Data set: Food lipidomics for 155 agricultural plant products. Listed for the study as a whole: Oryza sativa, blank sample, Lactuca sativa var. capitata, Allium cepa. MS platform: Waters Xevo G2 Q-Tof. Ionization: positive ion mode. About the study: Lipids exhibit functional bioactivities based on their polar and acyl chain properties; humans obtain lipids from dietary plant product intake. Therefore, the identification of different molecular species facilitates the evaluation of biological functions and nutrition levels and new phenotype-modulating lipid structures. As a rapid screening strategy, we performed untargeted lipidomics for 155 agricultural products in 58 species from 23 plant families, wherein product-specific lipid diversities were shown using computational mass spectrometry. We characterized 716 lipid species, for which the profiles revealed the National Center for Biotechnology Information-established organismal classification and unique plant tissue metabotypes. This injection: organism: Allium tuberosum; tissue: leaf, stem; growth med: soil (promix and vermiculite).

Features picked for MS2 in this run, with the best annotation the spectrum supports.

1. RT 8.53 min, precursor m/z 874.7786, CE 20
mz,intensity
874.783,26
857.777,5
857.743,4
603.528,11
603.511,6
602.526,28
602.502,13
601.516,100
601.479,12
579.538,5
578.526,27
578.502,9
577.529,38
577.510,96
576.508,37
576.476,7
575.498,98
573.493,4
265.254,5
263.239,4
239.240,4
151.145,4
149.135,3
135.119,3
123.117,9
Composition C55H104NO6+; not identified further. (p = 0.99).
Peak assignments: 123.117 = C9H15+ | 263.239 = C18H31O+ | 265.254 = C18H33O+ | 573.493 = C37H65O4+ | 575.498 = C37H67O4+ | 579.538 = C37H71O4+ | 601.516 = C39H69O4+ | 874.783 = precursor

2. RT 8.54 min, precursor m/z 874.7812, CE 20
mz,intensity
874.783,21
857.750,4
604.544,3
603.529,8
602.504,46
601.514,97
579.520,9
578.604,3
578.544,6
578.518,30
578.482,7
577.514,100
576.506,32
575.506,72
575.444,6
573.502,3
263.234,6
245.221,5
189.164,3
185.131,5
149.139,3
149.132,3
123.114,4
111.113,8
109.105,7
Composition C55H104NO6+; not identified further. (p = 1.00).
Peak assignments: 185.131 = C14H17+ | 263.234 = C18H31O+ | 575.506 = C37H67O4+ | 577.514 = C37H69O4+ | 578.482 = C35H64NO5+ | 578.544 = C37H72NO3+ | 601.514 = C39H69O4+ | 603.529 = C39H71O4+ | 874.783 = precursor

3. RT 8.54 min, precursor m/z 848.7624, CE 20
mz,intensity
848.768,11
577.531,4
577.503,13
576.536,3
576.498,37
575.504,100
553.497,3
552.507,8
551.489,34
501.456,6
Composition C53H102NO6+; not identified further. Class: Glycerolipids. (p = 1.00).
Peak assignments: 501.456 = C30H61O5+ | 575.504 = C37H67O4+ | 576.498 = C36H66NO4+ | 848.768 = precursor

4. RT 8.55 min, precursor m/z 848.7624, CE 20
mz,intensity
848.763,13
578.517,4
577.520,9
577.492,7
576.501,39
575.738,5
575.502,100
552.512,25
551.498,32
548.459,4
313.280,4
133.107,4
Composition C53H102NO6+; not identified further. (p = 0.99).
Peak assignments: 551.498 = C35H67O4+ | 575.502 = C37H67O4+ | 576.501 = C36H66NO4+ | 577.520 = C37H69O4+ | 848.763 = precursor

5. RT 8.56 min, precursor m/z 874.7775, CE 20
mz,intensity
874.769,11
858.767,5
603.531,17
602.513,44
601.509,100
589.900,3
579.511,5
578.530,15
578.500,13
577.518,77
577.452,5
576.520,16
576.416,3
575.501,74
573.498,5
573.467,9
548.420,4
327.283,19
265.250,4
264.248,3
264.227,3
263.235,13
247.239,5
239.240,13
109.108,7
Composition C55H104NO6+; not identified further. (p = 0.97).
Peak assignments: 247.239 = C18H31+ | 263.235 = C18H31O+ | 265.250 = C18H33O+ | 575.501 = C37H67O4+ | 576.520 = C33H70NO6+ | 577.452 = C35H61O6+ | 577.518 = C37H69O4+ | 603.531 = C39H71O4+

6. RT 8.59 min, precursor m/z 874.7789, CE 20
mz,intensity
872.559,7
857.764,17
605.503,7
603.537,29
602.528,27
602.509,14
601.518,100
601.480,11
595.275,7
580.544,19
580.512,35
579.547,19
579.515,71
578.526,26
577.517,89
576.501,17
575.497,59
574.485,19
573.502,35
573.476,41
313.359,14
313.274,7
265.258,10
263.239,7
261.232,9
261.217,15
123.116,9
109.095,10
Composition C55H104NO6+; not identified further. (p = 0.98).
Peak assignments: 123.116 = C9H15+ | 263.239 = C18H31O+ | 313.274 = C19H37O3+ | 574.485 = C36H64NO4+ | 575.497 = C37H67O4+ | 577.517 = C37H69O4+ | 601.518 = C39H69O4+ | 602.509 = C38H68NO4+ | 603.537 = C39H71O4+ | 857.764 = C55H101O6+

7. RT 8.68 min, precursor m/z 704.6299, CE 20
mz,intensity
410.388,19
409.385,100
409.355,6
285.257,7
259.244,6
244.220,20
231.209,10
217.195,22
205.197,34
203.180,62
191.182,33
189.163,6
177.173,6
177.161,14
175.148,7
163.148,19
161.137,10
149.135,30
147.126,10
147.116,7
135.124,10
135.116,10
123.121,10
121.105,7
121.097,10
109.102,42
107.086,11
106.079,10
Ion C48H82NO2+, likely [M+NH4]+ of C48H78O2; structure open. (p = 0.90).
Peak assignments: 107.086 = C8H11+ | 109.102 = C8H13+ | 135.116 = C10H15+ | 147.116 = C11H15+ | 163.148 = C12H19+ | 175.148 = C13H19+ | 189.163 = C14H21+ | 203.180 = C15H23+ | 205.197 = C15H25+ | 217.195 = C16H25+ | 231.209 = C17H27+ | 259.244 = C19H31+ | 285.257 = C21H33+ | 409.385 = C30H49+
Chance of each structure for C48H78O2 [M+NH4]+: 0.14 CCC=CCC=CCC=CCCCCCCCC(=O)OC1CCC23CC24CCC2(C)C(C(C)CCC=C(C)C)CCC2(C)C4CCC3C1(C)C | 0.11 C=C(C)C1CCC2(C)CCC3(C)C(CCC4C5(C)CCC(OC(=O)CCCCCCCC=CCC=CCC=CCC)C(C)(C)C5CCC43C)C12 | 0.04 CCC=CCC=CCC=CCCCCCCCC(=O)OC1CCC2(C)C3=C(CCC2C1(C)C)C1(C)CCC(C(C)CCC=C(C)C)C1(C)CC3 | 0.04 CCC=CCC=CCC=CCCCCCCCC(=O)OC1CCC2(C)C(CCC3(C)C2CC=C2C4C(C)C(C)CCC4(C)CCC23C)C1(C)C | 0.67 something else

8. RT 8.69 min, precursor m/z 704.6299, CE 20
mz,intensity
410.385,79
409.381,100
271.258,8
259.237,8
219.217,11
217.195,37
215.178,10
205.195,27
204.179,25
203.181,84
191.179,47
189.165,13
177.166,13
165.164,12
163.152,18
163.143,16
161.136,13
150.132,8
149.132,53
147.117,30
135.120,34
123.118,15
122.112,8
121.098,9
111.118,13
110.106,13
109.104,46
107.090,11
Ion C48H82NO2+, likely [M+NH4]+ of C48H78O2; structure open. (p = 0.91).
Peak assignments: 111.118 = C8H15+ | 123.118 = C9H15+ | 147.117 = C11H15+ | 149.132 = C11H17+ | 165.164 = C12H21+ | 189.165 = C14H21+ | 191.179 = C14H23+ | 203.181 = C15H23+ | 205.195 = C15H25+ | 215.178 = C16H23+ | 217.195 = C16H25+ | 409.381 = C30H49+
Chance of each structure for C48H78O2 [M+NH4]+: 0.14 CCC=CCC=CCC=CCCCCCCCC(=O)OC1CCC23CC24CCC2(C)C(C(C)CCC=C(C)C)CCC2(C)C4CCC3C1(C)C | 0.11 C=C(C)C1CCC2(C)CCC3(C)C(CCC4C5(C)CCC(OC(=O)CCCCCCCC=CCC=CCC=CCC)C(C)(C)C5CCC43C)C12 | 0.04 CCC=CCC=CCC=CCCCCCCCC(=O)OC1CCC2(C)C3=C(CCC2C1(C)C)C1(C)CCC(C(C)CCC=C(C)C)C1(C)CC3 | 0.04 CCC=CCC=CCC=CCCCCCCCC(=O)OC1CCC2(C)C(CCC3(C)C2CC=C2C4C(C)C(C)CCC4(C)CCC23C)C1(C)C | 0.67 something else

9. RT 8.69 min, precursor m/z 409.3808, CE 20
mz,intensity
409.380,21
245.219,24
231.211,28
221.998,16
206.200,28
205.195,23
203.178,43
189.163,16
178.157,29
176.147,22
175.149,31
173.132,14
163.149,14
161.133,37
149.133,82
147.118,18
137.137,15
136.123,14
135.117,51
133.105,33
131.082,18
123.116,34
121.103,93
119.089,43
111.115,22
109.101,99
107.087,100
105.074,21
Composition C30H49+; not identified further. (p = 0.97).
Peak assignments: 107.087 = C8H11+ | 109.101 = C8H13+ | 123.116 = C9H15+ | 135.117 = C10H15+ | 147.118 = C11H15+ | 149.133 = C11H17+ | 161.133 = C12H17+ | 163.149 = C12H19+ | 173.132 = C13H17+ | 175.149 = C13H19+ | 189.163 = C14H21+ | 203.178 = C15H23+ | 205.195 = C15H25+ | 231.211 = C17H27+ | 409.380 = precursor

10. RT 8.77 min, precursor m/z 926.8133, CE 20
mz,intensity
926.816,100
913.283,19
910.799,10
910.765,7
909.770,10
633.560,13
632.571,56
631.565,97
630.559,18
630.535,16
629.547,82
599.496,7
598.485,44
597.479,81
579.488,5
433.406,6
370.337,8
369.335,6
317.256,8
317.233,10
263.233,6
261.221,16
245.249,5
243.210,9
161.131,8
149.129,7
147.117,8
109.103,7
Composition C59H108NO6+; not identified further. (p = 0.99).
Peak assignments: 109.103 = C8H13+ | 147.117 = C11H15+ | 161.131 = C12H17+ | 243.210 = C18H27+ | 245.249 = C15H33O2+ | 261.221 = C18H29O+ | 317.233 = C17H33O5+ | 369.335 = C23H45O3+ | 433.406 = C29H53O2+ | 598.485 = C38H64NO4+ | 629.547 = C41H73O4+ | 631.565 = C41H75O4+ | 926.816 = precursor

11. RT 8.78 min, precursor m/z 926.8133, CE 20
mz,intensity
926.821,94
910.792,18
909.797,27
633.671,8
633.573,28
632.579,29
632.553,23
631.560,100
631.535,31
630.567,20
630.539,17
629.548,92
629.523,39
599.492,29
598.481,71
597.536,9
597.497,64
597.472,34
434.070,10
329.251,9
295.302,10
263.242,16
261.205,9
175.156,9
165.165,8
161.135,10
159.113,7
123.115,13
Composition C59H108NO6+; not identified further. (p = 0.96).
Peak assignments: 123.115 = C9H15+ | 165.165 = C12H21+ | 261.205 = C14H29O4+ | 295.302 = C20H39O+ | 329.251 = C22H33O2+ | 598.481 = C38H64NO4+ | 629.548 = C41H73O4+ | 630.539 = C40H72NO4+ | 630.567 = C37H76NO6+ | 631.535 = C40H71O5+ | 631.560 = C41H75O4+ | 632.579 = C37H78NO6+ | 909.797 = C59H105O6+ | 910.792 = C58H104NO6+ | 926.821 = precursor

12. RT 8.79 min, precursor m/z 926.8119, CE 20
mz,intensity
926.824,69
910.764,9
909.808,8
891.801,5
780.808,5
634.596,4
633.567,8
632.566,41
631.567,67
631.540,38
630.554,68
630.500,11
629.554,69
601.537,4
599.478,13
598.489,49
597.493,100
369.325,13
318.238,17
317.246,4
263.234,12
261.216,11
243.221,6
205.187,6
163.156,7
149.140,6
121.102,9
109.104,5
Composition C59H108NO6+; not identified further. (p = 0.99).
Peak assignments: 263.234 = C18H31O+ | 317.246 = C21H33O2+ | 597.493 = C39H65O4+ | 598.489 = C38H64NO4+ | 601.537 = C36H73O6+ | 629.554 = C41H73O4+ | 631.567 = C41H75O4+ | 632.566 = C40H74NO4+ | 634.596 = C44H76NO+ | 926.824 = precursor

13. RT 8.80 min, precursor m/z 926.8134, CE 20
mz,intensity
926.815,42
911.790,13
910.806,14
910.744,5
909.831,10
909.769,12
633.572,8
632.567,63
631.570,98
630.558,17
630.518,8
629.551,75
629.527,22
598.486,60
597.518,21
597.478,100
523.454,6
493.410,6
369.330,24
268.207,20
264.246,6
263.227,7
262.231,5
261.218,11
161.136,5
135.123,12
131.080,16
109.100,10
Composition C59H108NO6+; not identified further. (p = 0.99).
Peak assignments: 109.100 = C8H13+ | 268.207 = C19H26N+ | 523.454 = C36H59O2+ | 597.518 = C40H69O3+ | 598.486 = C38H64NO4+ | 629.551 = C41H73O4+ | 631.570 = C41H75O4+ | 632.567 = C40H74NO4+ | 926.815 = precursor

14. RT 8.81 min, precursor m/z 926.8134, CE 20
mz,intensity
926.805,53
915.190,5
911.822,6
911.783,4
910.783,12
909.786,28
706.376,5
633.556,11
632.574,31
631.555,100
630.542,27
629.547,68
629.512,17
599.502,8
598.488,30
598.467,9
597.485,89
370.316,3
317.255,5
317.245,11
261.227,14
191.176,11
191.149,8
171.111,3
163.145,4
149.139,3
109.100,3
Composition C59H108NO6+; not identified further. Class: Glycerolipids. (p = 0.99).
Peak assignments: 317.245 = C21H33O2+ | 597.485 = C39H65O4+ | 599.502 = C39H67O4+ | 629.512 = C40H69O5+ | 629.547 = C41H73O4+ | 630.542 = C40H72NO4+ | 909.786 = C59H105O6+ | 910.783 = C58H104NO6+

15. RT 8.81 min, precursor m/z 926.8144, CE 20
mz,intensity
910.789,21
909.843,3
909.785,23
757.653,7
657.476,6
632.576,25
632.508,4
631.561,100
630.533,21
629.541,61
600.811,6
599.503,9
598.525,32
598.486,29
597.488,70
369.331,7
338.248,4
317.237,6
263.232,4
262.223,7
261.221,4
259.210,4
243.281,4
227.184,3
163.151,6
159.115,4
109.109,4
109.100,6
Composition C59H108NO6+; not identified further. (p = 0.99).
Peak assignments: 109.100 = C8H13+ | 597.488 = C39H65O4+ | 598.486 = C38H64NO4+ | 598.525 = C39H68NO3+ | 599.503 = C39H67O4+ | 631.561 = C41H75O4+ | 909.785 = C59H105O6+ | 910.789 = C58H104NO6+

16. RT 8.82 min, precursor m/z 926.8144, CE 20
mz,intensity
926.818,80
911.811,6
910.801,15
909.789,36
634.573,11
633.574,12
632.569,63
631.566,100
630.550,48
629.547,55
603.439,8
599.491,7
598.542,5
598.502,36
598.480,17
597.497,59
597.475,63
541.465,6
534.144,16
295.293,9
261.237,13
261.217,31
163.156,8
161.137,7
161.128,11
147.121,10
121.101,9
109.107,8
Composition C59H108NO6+; not identified further. (p = 0.99).
Peak assignments: 541.465 = C36H61O3+ | 598.502 = C35H68NO6+ | 598.542 = C36H72NO5+ | 629.547 = C41H73O4+ | 630.550 = C40H72NO4+ | 631.566 = C41H75O4+ | 632.569 = C40H74NO4+ | 909.789 = C59H105O6+ | 926.818 = precursor

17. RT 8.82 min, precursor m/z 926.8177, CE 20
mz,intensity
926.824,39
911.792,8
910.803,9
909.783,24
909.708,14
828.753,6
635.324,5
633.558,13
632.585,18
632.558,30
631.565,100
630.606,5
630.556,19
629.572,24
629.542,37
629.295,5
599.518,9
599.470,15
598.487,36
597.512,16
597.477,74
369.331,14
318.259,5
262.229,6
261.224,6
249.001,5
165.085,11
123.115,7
Composition C59H108NO6+; not identified further. (p = 0.99).
Peak assignments: 123.115 = C9H15+ | 261.224 = C18H29O+ | 597.512 = C36H69O6+ | 598.487 = C38H64NO4+ | 599.470 = C38H63O5+ | 599.518 = C36H71O6+ | 629.572 = C38H77O6+ | 630.606 = C38H80NO5+ | 631.565 = C41H75O4+ | 632.558 = C40H74NO4+ | 632.585 = C37H78NO6+ | 909.783 = C59H105O6+ | 926.824 = precursor

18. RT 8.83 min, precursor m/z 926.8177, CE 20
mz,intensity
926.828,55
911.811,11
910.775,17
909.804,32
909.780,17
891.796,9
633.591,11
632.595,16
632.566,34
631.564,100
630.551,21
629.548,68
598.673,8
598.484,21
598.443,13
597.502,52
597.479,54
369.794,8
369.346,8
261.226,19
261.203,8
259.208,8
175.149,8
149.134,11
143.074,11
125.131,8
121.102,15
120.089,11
Composition C59H108NO6+; not identified further. (p = 0.95).
Peak assignments: 125.131 = C9H17+ | 149.134 = C11H17+ | 175.149 = C13H19+ | 259.208 = C18H27O+ | 597.502 = C36H69O6+ | 629.548 = C41H73O4+ | 631.564 = C41H75O4+ | 632.595 = C41H78NO3+ | 633.591 = C45H77O+ | 910.775 = C58H104NO6+ | 926.828 = precursor

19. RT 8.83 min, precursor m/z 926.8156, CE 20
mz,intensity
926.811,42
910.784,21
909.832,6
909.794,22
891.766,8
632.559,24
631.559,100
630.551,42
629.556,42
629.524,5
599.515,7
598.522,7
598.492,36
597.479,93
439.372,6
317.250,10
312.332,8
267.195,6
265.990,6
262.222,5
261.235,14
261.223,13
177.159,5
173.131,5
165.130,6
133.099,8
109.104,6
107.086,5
Composition C59H108NO6+; not identified further. (p = 0.99).
Peak assignments: 107.086 = C8H11+ | 173.131 = C13H17+ | 261.223 = C18H29O+ | 267.195 = C16H27O3+ | 317.250 = C21H33O2+ | 598.522 = C39H68NO3+ | 629.556 = C41H73O4+ | 630.551 = C40H72NO4+ | 631.559 = C41H75O4+ | 909.794 = C59H105O6+ | 910.784 = C58H104NO6+ | 926.811 = precursor

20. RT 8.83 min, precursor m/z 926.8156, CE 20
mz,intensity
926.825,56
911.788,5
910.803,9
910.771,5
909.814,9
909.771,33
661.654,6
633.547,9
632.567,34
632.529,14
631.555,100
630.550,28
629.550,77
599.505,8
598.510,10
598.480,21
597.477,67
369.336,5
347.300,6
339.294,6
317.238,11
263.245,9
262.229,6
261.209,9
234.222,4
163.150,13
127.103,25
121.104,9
Composition C59H108NO6+; not identified further. Class: Glycerolipids. (p = 0.95).
Peak assignments: 234.222 = C16H28N+ | 369.336 = C23H45O3+ | 598.510 = C35H68NO6+ | 599.505 = C39H67O4+ | 629.550 = C41H73O4+ | 632.529 = C39H70NO5+ | 632.567 = C40H74NO4+ | 633.547 = C40H73O5+ | 661.654 = C44H85O3+ | 926.825 = precursor
